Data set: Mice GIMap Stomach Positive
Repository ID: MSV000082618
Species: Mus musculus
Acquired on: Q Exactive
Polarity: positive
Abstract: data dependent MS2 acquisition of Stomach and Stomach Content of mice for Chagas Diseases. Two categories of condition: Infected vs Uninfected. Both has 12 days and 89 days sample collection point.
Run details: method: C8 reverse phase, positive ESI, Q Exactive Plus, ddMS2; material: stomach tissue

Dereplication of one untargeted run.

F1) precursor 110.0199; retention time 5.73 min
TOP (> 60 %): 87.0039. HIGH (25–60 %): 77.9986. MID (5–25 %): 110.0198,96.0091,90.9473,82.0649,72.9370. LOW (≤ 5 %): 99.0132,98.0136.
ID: Unknown.

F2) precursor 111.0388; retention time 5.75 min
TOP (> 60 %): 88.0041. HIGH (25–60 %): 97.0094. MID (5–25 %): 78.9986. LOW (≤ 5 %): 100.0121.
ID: Not annotated.

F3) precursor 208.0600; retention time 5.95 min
TOP (> 60 %): 162.0546 [C9H8NO2+ (loss of CH2O2)],84.9595. MID (5–25 %): 208.0598 [C10H10NO4+ precursor],143.9966,125.9860,102.9701. LOW (≤ 5 %): 190.0496 [C10H8NO3+ (loss of H2O)],167.0124,144.0443,134.0598 [C8H8NO+ (loss of C2H2O3)].
ID: Likely formula C10H9NO4 ([M+H]+, ion C10H10NO4+). Likely class: Indoles and derivatives. (p = 0.95).
Candidates for C10H9NO4 [M+H]+, with the chance of each: 2-(6-hydroxy-2-oxo-1,3-dihydroindol-3-yl)acetic acid, O=C(O)CC1C(=O)Nc2cc(O)ccc21, p=9%; 2-(7-hydroxy-2-oxo-1,3-dihydroindol-3-yl)acetic acid, O=C(O)CC1C(=O)Nc2c(O)cccc21, p=6%; 2-(5-hydroxy-2-oxo-1,3-dihydroindol-3-yl)acetic acid, O=C(O)CC1C(=O)Nc2ccc(O)cc21 (in silico), p=4%; 2-(5,6-dihydroxy-1H-indol-3-yl)acetic acid, O=C(O)Cc1c[nH]c2cc(O)c(O)cc12, p=3%; something else, p=78%

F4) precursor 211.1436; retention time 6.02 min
TOP (> 60 %): 211.1439 [C11H19N2O2+ precursor]. HIGH (25–60 %): 98.0599 [C5H8NO+],86.0962 [C5H12N+],70.0651 [C4H8N+]. MID (5–25 %): 193.9726,183.1487 [C10H19N2O+ (loss of CO)],138.1276 [C9H16N+ (loss of C2H3NO2)],137.0458,133.1009,114.0913 [C6H12NO+ (loss of C5H7NO)],91.0540,81.0698,67.0542. LOW (≤ 5 %): 147.1161,128.9507,105.0696,81.0335,72.0443 [C3H6NO+].
ID: C11H18N2O2, [M+H]+: Cyclo(proline-leucine) or an isomer (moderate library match). CC(C)CC1NC(=O)C2CCCN2C1=O. (Organic acids and derivatives > Carboxylic acids and derivatives)

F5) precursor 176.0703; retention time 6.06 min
TOP (> 60 %): 176.0697 [C10H10NO2+ precursor],130.0650 [C9H8N+ (loss of CH2O2)]. HIGH (25–60 %): 106.9918,105.0696 [C8H9+ (loss of C2HNO2)]. MID (5–25 %): 158.0599 [C10H8NO+ (loss of H2O)],158.0027,153.0136,152.9388,148.0758 [C9H10NO+ (loss of CO)],148.0182,135.0033,134.9282,134.0599 [C8H8NO+ (loss of C2H2O)],125.0027,120.0809 [C8H10N+ (loss of C2O2)],97.0076,81.0332 [C5H5O+ (loss of C5H5NO)],78.9969.
ID: Ion formula C10H10NO2+; adduct and structure open. (p = 0.99)

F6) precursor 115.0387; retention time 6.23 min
TOP (> 60 %): 115.0388 [C5H7O3+ precursor],87.0440 [C4H7O2+ (loss of CO)],59.0493 [C3H7O+ (loss of C2O2)]. MID (5–25 %): 72.9370,70.0651,69.0335 [C4H5O+ (loss of CH2O2)].
ID: Ion formula C5H7O3+; adduct and structure open. Possibly formed in the source. (p = 1.00)

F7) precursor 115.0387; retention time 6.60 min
TOP (> 60 %): 115.0388 [C5H7O3+ precursor],87.0439 [C4H7O2+ (loss of CO)],59.0493 [C3H7O+ (loss of C2O2)]. MID (5–25 %): 73.9375,72.9370,70.0650,69.0335 [C4H5O+ (loss of CH2O2)]. LOW (≤ 5 %): 90.9476,69.0699.
ID: Ion formula C5H7O3+; adduct and structure open. (p = 1.00)

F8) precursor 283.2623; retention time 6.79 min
TOP (> 60 %): 241.8838,151.0611,95.0854 [C7H11+],81.0698 [C6H9+],69.0698 [C5H9+],57.0700 [C4H9+],55.0545 [C4H7+]. HIGH (25–60 %): 247.2421 [C18H31+ (loss of 2 H2O)],208.8827,190.8725,135.1168 [C10H15+],109.1010 [C8H13+],97.1011 [C7H13+],93.0698 [C7H9+],83.0851 [C6H11+],79.0541 [C6H7+],71.0855 [C5H11+],67.0541 [C5H7+].
ID: Ion formula C18H35O2+; adduct and structure open. Likely class: Fatty Acyls. (p = 1.00)

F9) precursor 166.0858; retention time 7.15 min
TOP (> 60 %): 120.0805 [C8H10N+ (loss of CH2O2)]. MID (5–25 %): 166.0857 [C9H12NO2+ precursor],138.0548 [C7H8NO2+ (loss of C2H4)],108.0441 [C6H6NO+ (loss of C3H6O)],103.0540 [C8H7+ (loss of CH5NO2)]. LOW (≤ 5 %): 121.0645 [C8H9O+ (loss of CH3NO)],114.9706.
ID: Likely formula C9H11NO2 ([M+H]+, ion C9H12NO2+). (p = 0.99).
Candidates for C9H11NO2 [M+H]+, with the chance of each: Phenylalanine, NC(Cc1ccccc1)C(=O)O, p=33%; something else, p=67%
